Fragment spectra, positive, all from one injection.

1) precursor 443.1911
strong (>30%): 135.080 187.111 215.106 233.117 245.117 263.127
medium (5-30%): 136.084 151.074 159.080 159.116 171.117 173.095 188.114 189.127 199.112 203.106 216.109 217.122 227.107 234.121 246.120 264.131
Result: C21H31O10+; most likely C21H30O10 as [M+H]+. No structure assigned. Likely class: Prenol lipids. Confidence 0.99. RT = 223 s.
Peaks:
m/z 263.127 C15H19O4+ (C6H12O6 lost)
m/z 245.117 C15H17O3+ (C6H14O7 lost)
m/z 233.117 C14H17O3+
m/z 227.107 C15H15O2+
m/z 217.122 C14H17O2+
m/z 215.106 C14H15O2+
m/z 203.106 C13H15O2+
m/z 199.112 C14H15O+
m/z 189.127 C13H17O+
m/z 187.111 C13H15O+
m/z 173.095 C12H13O+
m/z 171.117 C13H15+
m/z 159.116 C12H15+
m/z 159.080 C11H11O+
m/z 151.074 C9H11O2+
m/z 135.080 C9H11O+
Structure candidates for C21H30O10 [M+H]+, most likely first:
CC(C=CC1(O)C(C)=CC(=O)CC1(C)COC1OC(CO)C(O)C(O)C1O)=CC(=O)O (0.08)
CC(C=CC1(O)C(COC2OC(CO)C(O)C(O)C2O)=CC(=O)CC1(C)C)=CC(=O)O (0.05)
none of these (0.87)

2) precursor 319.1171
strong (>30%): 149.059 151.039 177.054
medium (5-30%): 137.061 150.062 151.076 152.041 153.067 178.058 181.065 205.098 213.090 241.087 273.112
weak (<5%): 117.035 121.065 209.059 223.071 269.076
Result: C17H19O6+; most likely C17H18O6 as [M+H]+. No structure assigned. Confidence 0.96. RT = 227 s.
Peaks:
m/z 273.112 C16H17O4+ (CH2O2 lost)
m/z 241.087 C15H13O3+ (C2H6O3 lost)
m/z 213.090 C14H13O2+ (C3H6O4 lost)
m/z 209.059 C14H9O2+ (C3H10O4 lost)
m/z 181.065 C13H9O+ (C4H10O5 lost)
m/z 177.054 C10H9O3+ (C7H10O3 lost)
m/z 151.076 C9H11O2+ (C8H8O4 lost)
m/z 151.039 C8H7O3+ (C9H12O3 lost)
m/z 149.059 C9H9O2+ (C8H10O4 lost)
m/z 137.061 C8H9O2+ (C9H10O4 lost)
m/z 121.065 C8H9O+ (C9H10O5 lost)
m/z 117.035 C8H5O+
Structure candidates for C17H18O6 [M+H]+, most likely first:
COc1cc(C(=O)C(CO)c2ccc(O)c(OC)c2)ccc1O (0.41)
Erone, COc1cc(C(=O)C(CO)Oc2ccccc2OC)ccc1O (0.18)
COc1ccc(C(=O)C(O)Cc2ccc(O)c(OC)c2)c(O)c1 (0.07)
COc1ccc(O)c(C(=O)C(CO)c2ccc(OC)c(O)c2)c1 (0.04)
none of these (0.30)

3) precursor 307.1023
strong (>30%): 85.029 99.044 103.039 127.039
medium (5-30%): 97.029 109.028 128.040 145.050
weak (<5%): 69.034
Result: Ion formula C12H19O9+; adduct and structure open. Confidence 1.00. RT = 230 s.
Peaks:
m/z 145.050 C6H9O4+ (C6H10O5 lost)
m/z 127.039 C6H7O3+ (C6H12O6 lost)
m/z 109.028 C6H5O2+ (C6H14O7 lost)
m/z 103.039 C4H7O3+
m/z 99.044 C5H7O2+
m/z 97.029 C5H5O2+
m/z 85.029 C4H5O2+
m/z 69.034 C4H5O+
Structure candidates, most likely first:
CC(O)(CC(=O)O)CC(=O)OCC1OC(O)C(O)C(O)C1O as [M+H-H2O]+ (0.30)
OCC1=CC(O)C(O)C(OC2C(CO)OC(O)C(O)C2O)O1 as [M+H-H2O]+ (0.04)
CC(=O)OCC1OC(OC2COC(=O)C2)C(O)C(O)C1O as [M+H]+ (in silico) (0.04)
none of these (0.62)

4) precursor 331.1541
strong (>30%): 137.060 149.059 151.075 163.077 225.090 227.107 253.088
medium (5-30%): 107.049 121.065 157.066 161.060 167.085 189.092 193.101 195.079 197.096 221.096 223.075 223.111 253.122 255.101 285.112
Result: Ion formula C19H23O5+; adduct and structure open. Confidence 1.00. RT = 231 s.
Peaks:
m/z 285.112 C17H17O4+ (C2H6O lost)
m/z 255.101 C16H15O3+ (C3H8O2 lost)
m/z 253.122 C17H17O2+ (C2H6O3 lost)
m/z 253.088 C16H13O3+ (C3H10O2 lost)
m/z 227.107 C15H15O2+ (C4H8O3 lost)
m/z 225.090 C15H13O2+ (C4H10O3 lost)
m/z 223.111 C16H15O+ (C3H8O4 lost)
m/z 221.096 C16H13O+ (C3H10O4 lost)
m/z 197.096 C14H13O+ (C5H10O4 lost)
m/z 195.079 C14H11O+ (C5H12O4 lost)
m/z 193.101 C15H13+ (C4H10O5 lost)
m/z 189.092 C12H13O2+ (C7H10O3 lost)
m/z 167.085 C13H11+ (C6H12O5 lost)
m/z 163.077 C10H11O2+ (C9H12O3 lost)
m/z 161.060 C10H9O2+ (C9H14O3 lost)
m/z 157.066 C11H9O+ (C8H14O4 lost)
m/z 151.075 C9H11O2+ (C10H12O3 lost)
m/z 149.059 C9H9O2+ (C10H14O3 lost)
m/z 137.060 C8H9O2+ (C11H14O3 lost)
m/z 121.065 C8H9O+
m/z 107.049 C7H7O+

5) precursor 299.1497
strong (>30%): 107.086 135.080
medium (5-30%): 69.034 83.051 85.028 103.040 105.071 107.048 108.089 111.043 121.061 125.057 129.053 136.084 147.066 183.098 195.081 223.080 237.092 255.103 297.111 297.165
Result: C15H23O6+; most likely C15H22O6 as [M+H]+. No structure assigned. Confidence 0.91. RT = 235 s.
Peaks:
m/z 195.081 C14H11O+ (CH12O5 lost)
m/z 147.066 C6H11O4+ (C9H12O2 lost)
m/z 135.080 C9H11O+ (C6H12O5 lost)
m/z 129.053 C6H9O3+ (C9H14O3 lost)
m/z 111.043 C6H7O2+ (C9H16O4 lost)
m/z 107.086 C8H11+ (C7H12O6 lost)
m/z 107.048 C7H7O+ (C8H16O5 lost)
m/z 105.071 C8H9+ (C7H14O6 lost)
m/z 103.040 C4H7O3+ (C11H16O3 lost)
m/z 85.028 C4H5O2+
m/z 69.034 C4H5O+
Structure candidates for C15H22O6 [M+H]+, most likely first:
Cc1ccc(C2OCC(O)C(C(O)C(O)CO)O2)cc1C (0.16)
Cc1ccc(C2OC(CO)C(O)C(C(O)CO)O2)cc1C (0.08)
Cc1ccc(C2OCC(O)C(C(O)C(O)CO)O2)c(C)c1 (0.06)
none of these (0.70)

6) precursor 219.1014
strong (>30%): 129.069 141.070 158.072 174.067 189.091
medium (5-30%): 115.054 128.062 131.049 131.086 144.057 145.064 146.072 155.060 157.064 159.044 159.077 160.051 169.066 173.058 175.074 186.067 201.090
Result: Ion formula C13H15O3+; adduct and structure open. Confidence 1.00. RT = 236 s.
Peaks:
m/z 201.090 C13H13O2+ (H2O lost)
m/z 189.091 C12H13O2+ (CH2O lost)
m/z 175.074 C11H11O2+ (C2H4O lost)
m/z 173.058 C11H9O2+ (C2H6O lost)
m/z 169.066 C12H9O+ (CH6O2 lost)
m/z 159.044 C10H7O2+ (C3H8O lost)
m/z 157.064 C11H9O+ (C2H6O2 lost)
m/z 145.064 C10H9O+ (C3H6O2 lost)
m/z 141.070 C11H9+ (C2H6O3 lost)
m/z 131.086 C10H11+ (C3H4O3 lost)
m/z 131.049 C9H7O+ (C4H8O2 lost)
m/z 129.069 C10H9+ (C3H6O3 lost)
m/z 115.054 C9H7+ (C4H8O3 lost)

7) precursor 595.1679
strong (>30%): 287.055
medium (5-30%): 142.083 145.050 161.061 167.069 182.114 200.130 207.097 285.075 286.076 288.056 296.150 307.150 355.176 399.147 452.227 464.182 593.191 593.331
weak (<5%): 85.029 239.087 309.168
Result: Ion formula C27H31O15+; adduct and structure open. Likely class: Flavonoids. Confidence 0.99. RT = 239 s.
Peaks:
m/z 309.168 C17H25O5+
m/z 307.150 C24H19+
m/z 287.055 C15H11O6+
m/z 285.075 C16H13O5+
m/z 239.087 C19H11+
m/z 167.069 C9H11O3+
m/z 161.061 C10H9O2+
m/z 145.050 C6H9O4+
m/z 85.029 C4H5O2+

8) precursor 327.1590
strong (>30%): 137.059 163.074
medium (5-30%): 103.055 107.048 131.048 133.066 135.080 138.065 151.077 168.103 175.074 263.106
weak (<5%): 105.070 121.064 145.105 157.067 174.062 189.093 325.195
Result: Ion formula C20H23O4+; adduct and structure open. Confidence 1.00. RT = 253 s.
Peaks:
m/z 263.106 C18H15O2+ (C2H8O2 lost)
m/z 189.093 C12H13O2+ (C8H10O2 lost)
m/z 175.074 C11H11O2+ (C9H12O2 lost)
m/z 163.074 C10H11O2+ (C10H12O2 lost)
m/z 151.077 C9H11O2+ (C11H12O2 lost)
m/z 137.059 C8H9O2+ (C12H14O2 lost)
m/z 135.080 C9H11O+ (C11H12O3 lost)
m/z 133.066 C9H9O+ (C11H14O3 lost)
m/z 131.048 C9H7O+ (C11H16O3 lost)
m/z 121.064 C8H9O+
m/z 107.048 C7H7O+
m/z 105.070 C8H9+
m/z 103.055 C8H7+

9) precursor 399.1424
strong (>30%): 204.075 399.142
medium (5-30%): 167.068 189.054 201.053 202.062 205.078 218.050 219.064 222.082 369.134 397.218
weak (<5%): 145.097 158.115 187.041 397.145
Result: C20H24NaO7+; most likely C20H24O7 as [M+Na]+. No structure assigned. Confidence 0.96. RT = 254 s.
Peaks:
m/z 399.142 C20H24NaO7+ (precursor)
m/z 369.134 C19H22NaO6+ (CH2O lost)
m/z 187.041 C11H7O3+
m/z 167.068 C7H12NaO3+
Structure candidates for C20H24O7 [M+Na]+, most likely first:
COc1cc(C(=O)C(CO)Oc2ccc(CCCO)cc2OC)ccc1O (in silico) (0.21)
none of these (0.79)

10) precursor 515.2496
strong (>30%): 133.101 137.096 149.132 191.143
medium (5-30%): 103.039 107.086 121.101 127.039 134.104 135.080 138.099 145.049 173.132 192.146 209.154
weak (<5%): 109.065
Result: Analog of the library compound (CC1=C(C=CC(C)OC2OC(CO)C(O)C(O)C2OC2OCC(O)(CO)C2O)C(C)(C)CC(=O)C1); mass difference +12.0000, +C. Ion C25H39O11+, neutral C25H38O11. RT = 257 s.
Peaks:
m/z 209.154 C13H21O2+
m/z 191.143 C13H19O+
m/z 173.132 C13H17+
m/z 149.132 C11H17+
m/z 145.049 C6H9O4+
m/z 137.096 C9H13O+
m/z 135.080 C9H11O+
m/z 133.101 C10H13+
m/z 121.101 C9H13+
m/z 109.065 C7H9O+
m/z 107.086 C8H11+

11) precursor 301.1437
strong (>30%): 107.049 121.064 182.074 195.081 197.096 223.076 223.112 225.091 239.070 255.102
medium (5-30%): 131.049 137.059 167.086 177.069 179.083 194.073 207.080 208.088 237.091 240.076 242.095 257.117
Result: C18H21O4+; most likely C18H20O4 as [M+H]+. No structure assigned. Confidence 0.92. RT = 258 s.
Peaks:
m/z 257.117 C16H17O3+ (C2H4O lost)
m/z 255.102 C16H15O3+ (C2H6O lost)
m/z 239.070 C15H11O3+ (C3H10O lost)
m/z 237.091 C16H13O2+ (C2H8O2 lost)
m/z 225.091 C15H13O2+ (C3H8O2 lost)
m/z 223.112 C16H15O+ (C2H6O3 lost)
m/z 223.076 C15H11O2+ (C3H10O2 lost)
m/z 207.080 C15H11O+ (C3H10O3 lost)
m/z 197.096 C14H13O+ (C4H8O3 lost)
m/z 195.081 C14H11O+ (C4H10O3 lost)
m/z 167.086 C13H11+ (C5H10O4 lost)
m/z 137.059 C8H9O2+ (C10H12O2 lost)
m/z 131.049 C9H7O+ (C9H14O3 lost)
m/z 121.064 C8H9O+ (C10H12O3 lost)
m/z 107.049 C7H7O+ (C11H14O3 lost)

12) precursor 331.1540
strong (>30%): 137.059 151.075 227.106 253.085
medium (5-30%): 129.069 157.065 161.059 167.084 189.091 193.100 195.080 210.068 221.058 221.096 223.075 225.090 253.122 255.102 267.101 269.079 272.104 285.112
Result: Ion formula C19H23O5+; adduct and structure open. Confidence 1.00. RT = 262 s.
Peaks:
m/z 285.112 C17H17O4+ (C2H6O lost)
m/z 269.079 C16H13O4+ (C3H10O lost)
m/z 267.101 C17H15O3+ (C2H8O2 lost)
m/z 255.102 C16H15O3+ (C3H8O2 lost)
m/z 253.122 C17H17O2+ (C2H6O3 lost)
m/z 253.085 C16H13O3+ (C3H10O2 lost)
m/z 227.106 C15H15O2+ (C4H8O3 lost)
m/z 225.090 C15H13O2+ (C4H10O3 lost)
m/z 221.096 C16H13O+ (C3H10O4 lost)
m/z 195.080 C14H11O+ (C5H12O4 lost)
m/z 193.100 C15H13+ (C4H10O5 lost)
m/z 189.091 C12H13O2+ (C7H10O3 lost)
m/z 167.084 C13H11+ (C6H12O5 lost)
m/z 161.059 C10H9O2+ (C9H14O3 lost)
m/z 157.065 C11H9O+ (C8H14O4 lost)
m/z 151.075 C9H11O2+ (C10H12O3 lost)
m/z 137.059 C8H9O2+ (C11H14O3 lost)
m/z 129.069 C10H9+

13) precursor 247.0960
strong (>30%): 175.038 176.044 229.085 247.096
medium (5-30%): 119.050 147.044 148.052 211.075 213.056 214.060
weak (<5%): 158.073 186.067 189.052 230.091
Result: [M+H]+, C14H14O4, c1c2c(cc3ccc(=O)oc13)CC(C(C)(C)O)O2, Marmesin [level 2]. Belongs to Phenylpropanoids and polyketides / Coumarins and derivatives. RT = 263 s.
Peaks:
m/z 247.096 C14H15O4+ (precursor)
m/z 229.085 C14H13O3+ (H2O lost)
m/z 213.056 C13H9O3+ (CH6O lost)
m/z 211.075 C14H11O2+ (2 H2O lost)
m/z 175.038 C10H7O3+ (C4H8O lost)
m/z 147.044 C9H7O2+ (C5H8O2 lost)
m/z 119.050 C8H7O+ (C6H8O3 lost)

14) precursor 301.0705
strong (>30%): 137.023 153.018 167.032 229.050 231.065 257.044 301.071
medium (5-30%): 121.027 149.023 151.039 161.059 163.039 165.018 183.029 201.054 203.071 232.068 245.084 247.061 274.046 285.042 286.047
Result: Ion formula C16H13O6+; adduct and structure open. Confidence 0.99. RT = 274 s.
Peaks:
m/z 301.071 C16H13O6+ (precursor)
m/z 285.042 C15H9O6+ (CH4 lost)
m/z 257.044 C14H9O5+ (C2H4O lost)
m/z 247.061 C13H11O5+ (C3H2O lost)
m/z 231.065 C13H11O4+ (C3H2O2 lost)
m/z 229.050 C13H9O4+ (C3H4O2 lost)
m/z 203.071 C12H11O3+ (C4H2O3 lost)
m/z 201.054 C12H9O3+ (C4H4O3 lost)
m/z 183.029 C8H7O5+ (C8H6O lost)
m/z 167.032 C8H7O4+ (C8H6O2 lost)
m/z 165.018 C8H5O4+ (C8H8O2 lost)
m/z 163.039 C9H7O3+ (C7H6O3 lost)
m/z 161.059 C10H9O2+ (C6H4O4 lost)
m/z 153.018 C7H5O4+ (C9H8O2 lost)
m/z 151.039 C8H7O3+ (C8H6O3 lost)
m/z 149.023 C8H5O3+ (C8H8O3 lost)
m/z 137.023 C7H5O3+ (C9H8O3 lost)
m/z 121.027 C7H5O2+ (C9H8O4 lost)

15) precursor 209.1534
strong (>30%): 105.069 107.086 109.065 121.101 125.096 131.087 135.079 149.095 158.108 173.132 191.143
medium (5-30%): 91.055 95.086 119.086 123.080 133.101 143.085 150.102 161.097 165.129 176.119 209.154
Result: Ion formula C13H21O2+; adduct and structure open. Confidence 1.00. RT = 276 s.
Peaks:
m/z 209.154 C13H21O2+ (precursor)
m/z 191.143 C13H19O+ (H2O lost)
m/z 173.132 C13H17+ (2 H2O lost)
m/z 165.129 C11H17O+ (C2H4O lost)
m/z 161.097 C11H13O+ (C2H8O lost)
m/z 149.095 C10H13O+ (C3H8O lost)
m/z 143.085 C11H11+ (C2H10O2 lost)
m/z 135.079 C9H11O+ (C4H10O lost)
m/z 133.101 C10H13+ (C3H8O2 lost)
m/z 131.087 C10H11+ (C3H10O2 lost)
m/z 125.096 C8H13O+ (C5H8O lost)
m/z 123.080 C8H11O+ (C5H10O lost)
m/z 121.101 C9H13+ (C4H8O2 lost)
m/z 119.086 C9H11+ (C4H10O2 lost)
m/z 109.065 C7H9O+ (C6H12O lost)
m/z 107.086 C8H11+ (C5H10O2 lost)
m/z 105.069 C8H9+ (C5H12O2 lost)
m/z 95.086 C7H11+ (C6H10O2 lost)
m/z 91.055 C7H7+ (C6H14O2 lost)

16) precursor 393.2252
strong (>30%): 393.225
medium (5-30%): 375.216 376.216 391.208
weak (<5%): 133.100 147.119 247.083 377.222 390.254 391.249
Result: C20H34NaO6+; most likely C20H34O6 as [M+Na]+. No structure assigned. Confidence 0.95. RT = 284 s.
Peaks:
m/z 393.225 C20H34NaO6+ (precursor)
m/z 375.216 C20H32NaO5+ (H2O lost)
Structure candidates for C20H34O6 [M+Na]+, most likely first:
6-keto-PGF1a, CCCCCC(O)C=CC1C(O)CC(O)C1CC(=O)CCCCC(=O)O (0.47)
none of these (0.53)

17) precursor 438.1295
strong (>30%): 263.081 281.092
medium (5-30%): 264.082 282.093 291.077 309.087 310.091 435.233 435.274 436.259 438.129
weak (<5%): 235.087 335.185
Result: C22H20N3O7+; most likely C22H19N3O7 as [M+H]+. No structure assigned. Likely class: Carboxylic acids and derivatives. Confidence 0.92. RT = 286 s.
Peaks:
m/z 438.129 C22H20N3O7+ (precursor)
m/z 309.087 C17H13N2O4+ (C5H7NO3 lost)
m/z 291.077 C17H11N2O3+ (C5H9NO4 lost)
m/z 281.092 C16H13N2O3+ (C6H7NO4 lost)
m/z 263.081 C16H11N2O2+ (C6H9NO5 lost)
m/z 235.087 C15H11N2O+
Structure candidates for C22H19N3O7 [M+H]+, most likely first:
O=C(O)CCC(NC(=O)c1cc2c([nH]c3ccccc32)c(-c2ccc(CO)o2)n1)C(=O)O (in silico) (0.21)
none of these (0.79)

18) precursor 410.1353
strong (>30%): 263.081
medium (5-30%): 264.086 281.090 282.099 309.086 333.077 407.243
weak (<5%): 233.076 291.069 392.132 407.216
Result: C21H20N3O6+; most likely C21H19N3O6 as [M+H]+. No structure assigned. Confidence 0.93. RT = 291 s.
Peaks:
m/z 333.077 C20H13O5+ (CH7N3O lost)
m/z 309.086 C17H13N2O4+ (C4H7NO2 lost)
m/z 282.099 C13H16NO6+ (C8H4N2 lost)
m/z 263.081 C16H11N2O2+ (C5H9NO4 lost)
m/z 233.076 C8H13N2O6+ (C13H7N lost)
Structure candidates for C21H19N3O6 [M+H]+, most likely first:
CC(O)C(NC(=O)c1cc2c([nH]c3ccccc32)c(-c2ccc(CO)o2)n1)C(=O)O (in silico) (0.16)
none of these (0.84)

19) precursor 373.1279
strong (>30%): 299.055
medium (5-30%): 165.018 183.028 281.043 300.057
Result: C20H21O7+; most likely C20H20O7 as [M+H]+. No structure assigned. Confidence 0.96. RT = 292 s.
Peaks:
m/z 299.055 C16H11O6+ (C4H10O lost)
m/z 183.028 C8H7O5+ (C12H14O2 lost)
m/z 165.018 C8H5O4+

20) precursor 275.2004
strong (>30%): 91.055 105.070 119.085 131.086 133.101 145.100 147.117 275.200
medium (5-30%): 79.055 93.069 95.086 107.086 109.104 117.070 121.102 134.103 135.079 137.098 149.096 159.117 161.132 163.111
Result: Ion formula C18H27O2+; adduct and structure open. Likely class: Fatty Acyls. Confidence 1.00. RT = 299 s.
Peaks:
m/z 275.200 C18H27O2+ (precursor)
m/z 163.111 C11H15O+ (C7H12O lost)
m/z 161.132 C12H17+ (C6H10O2 lost)
m/z 159.117 C12H15+ (C6H12O2 lost)
m/z 149.096 C10H13O+ (C8H14O lost)
m/z 147.117 C11H15+ (C7H12O2 lost)
m/z 145.100 C11H13+ (C7H14O2 lost)
m/z 137.098 C9H13O+ (C9H14O lost)
m/z 135.079 C9H11O+ (C9H16O lost)
m/z 133.101 C10H13+ (C8H14O2 lost)
m/z 131.086 C10H11+ (C8H16O2 lost)
m/z 121.102 C9H13+ (C9H14O2 lost)
m/z 119.085 C9H11+ (C9H16O2 lost)
m/z 117.070 C9H9+ (C9H18O2 lost)
m/z 107.086 C8H11+ (C10H16O2 lost)
m/z 105.070 C8H9+ (C10H18O2 lost)
m/z 95.086 C7H11+ (C11H16O2 lost)
m/z 93.069 C7H9+ (C11H18O2 lost)
m/z 91.055 C7H7+ (C11H20O2 lost)
m/z 79.055 C6H7+ (C12H20O2 lost)

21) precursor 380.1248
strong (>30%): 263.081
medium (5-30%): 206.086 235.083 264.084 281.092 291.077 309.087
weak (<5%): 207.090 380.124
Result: C20H18N3O5+; most likely C20H17N3O5 as [M+H]+. No structure assigned. Confidence 0.95. RT = 306 s.
Peaks:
m/z 380.124 C20H18N3O5+ (precursor)
m/z 309.087 C17H13N2O4+ (C3H5NO lost)
m/z 291.077 C17H11N2O3+ (C3H7NO2 lost)
m/z 281.092 C16H13N2O3+ (C4H5NO2 lost)
m/z 263.081 C16H11N2O2+ (C4H7NO3 lost)
m/z 207.090 C14H11N2+ (C6H7NO5 lost)
Structure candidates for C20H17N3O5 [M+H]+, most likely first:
CC(NC(=O)c1cc2c([nH]c3ccccc32)c(-c2ccc(CO)o2)n1)C(=O)O (in silico) (0.20)
none of these (0.80)

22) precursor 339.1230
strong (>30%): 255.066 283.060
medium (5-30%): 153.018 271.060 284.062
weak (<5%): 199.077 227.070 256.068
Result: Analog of Isolicoflavonol (CC(C)=CCc1cc(-c2oc3cc(O)cc(O)c3c(=O)c2O)ccc1O); mass difference -15.9949, -O. Likely C20H18O5, observed as [M+H]+. Treat the relationship as a lead only. RT = 312 s.
Peaks:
m/z 283.060 C16H11O5+ (C4H8 lost)
m/z 271.060 C15H11O5+ (C5H8 lost)
m/z 255.066 C15H11O4+ (C5H8O lost)
m/z 227.070 C14H11O3+ (C6H8O2 lost)
m/z 199.077 C13H11O2+ (C7H8O3 lost)
m/z 153.018 C7H5O4+ (C13H14O lost)

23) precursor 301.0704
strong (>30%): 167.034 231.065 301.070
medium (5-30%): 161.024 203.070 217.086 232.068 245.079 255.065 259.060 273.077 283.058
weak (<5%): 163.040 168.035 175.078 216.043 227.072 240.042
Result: Ion formula C16H13O6+; adduct and structure open. Confidence 1.00. RT = 315 s.
Peaks:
m/z 301.070 C16H13O6+ (precursor)
m/z 283.058 C16H11O5+ (H2O lost)
m/z 273.077 C15H13O5+ (CO lost)
m/z 259.060 C14H11O5+ (C2H2O lost)
m/z 255.065 C15H11O4+ (CH2O2 lost)
m/z 245.079 C14H13O4+ (C2O2 lost)
m/z 231.065 C13H11O4+ (C3H2O2 lost)
m/z 227.072 C14H11O3+ (C2H2O3 lost)
m/z 217.086 C13H13O3+ (C3O3 lost)
m/z 203.070 C12H11O3+ (C4H2O3 lost)
m/z 167.034 C8H7O4+ (C8H6O2 lost)
m/z 163.040 C9H7O3+ (C7H6O3 lost)
m/z 161.024 C9H5O3+ (C7H8O3 lost)

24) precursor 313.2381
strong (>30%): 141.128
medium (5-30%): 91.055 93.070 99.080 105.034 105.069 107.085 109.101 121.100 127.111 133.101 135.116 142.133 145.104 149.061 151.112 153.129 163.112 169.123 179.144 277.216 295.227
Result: Ion formula C18H33O4+; adduct and structure open. Confidence 1.00. RT = 336 s.
Peaks:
m/z 295.227 C18H31O3+ (H2O lost)
m/z 277.216 C18H29O2+ (2 H2O lost)
m/z 179.144 C12H19O+ (C6H14O3 lost)
m/z 169.123 C10H17O2+ (C8H16O2 lost)
m/z 163.112 C11H15O+ (C7H18O3 lost)
m/z 153.129 C10H17O+ (C8H16O3 lost)
m/z 151.112 C10H15O+ (C8H18O3 lost)
m/z 149.061 C9H9O2+ (C9H24O2 lost)
m/z 141.128 C9H17O+ (C9H16O3 lost)
m/z 135.116 C10H15+ (C8H18O4 lost)
m/z 133.101 C10H13+ (C8H20O4 lost)
m/z 127.111 C8H15O+ (C10H18O3 lost)
m/z 121.100 C9H13+ (C9H20O4 lost)
m/z 109.101 C8H13+
m/z 107.085 C8H11+
m/z 105.069 C8H9+
m/z 105.034 C7H5O+
m/z 99.080 C6H11O+
m/z 93.070 C7H9+
m/z 91.055 C7H7+

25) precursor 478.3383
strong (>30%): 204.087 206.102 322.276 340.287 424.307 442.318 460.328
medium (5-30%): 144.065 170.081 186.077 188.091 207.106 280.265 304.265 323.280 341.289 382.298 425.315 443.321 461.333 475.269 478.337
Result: C24H48NO8+; most likely C24H47NO8 as [M+H]+. No structure assigned. Confidence 0.94. RT = 345 s.
Peaks:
m/z 478.337 C24H48NO8+ (precursor)
m/z 460.328 C24H46NO7+ (H2O lost)
m/z 442.318 C24H44NO6+ (2 H2O lost)
m/z 424.307 C24H42NO5+ (3 H2O lost)
m/z 382.298 C22H40NO4+ (C2H8O4 lost)
m/z 340.287 C20H38NO3+ (C4H10O5 lost)
m/z 280.265 C18H34NO+ (C6H14O7 lost)
m/z 206.102 C8H16NO5+
m/z 204.087 C8H14NO5+
m/z 188.091 C8H14NO4+
m/z 186.077 C8H12NO4+
m/z 170.081 C8H12NO3+
m/z 144.065 C6H10NO3+

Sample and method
Source given for the study: food metagenome
MS platform: maXis
This injection: method: C18 reverse phase, positive ESI, maXis Impact HD; material: food
Dataset: GFOP - Food - Plate1-26;28
Accession: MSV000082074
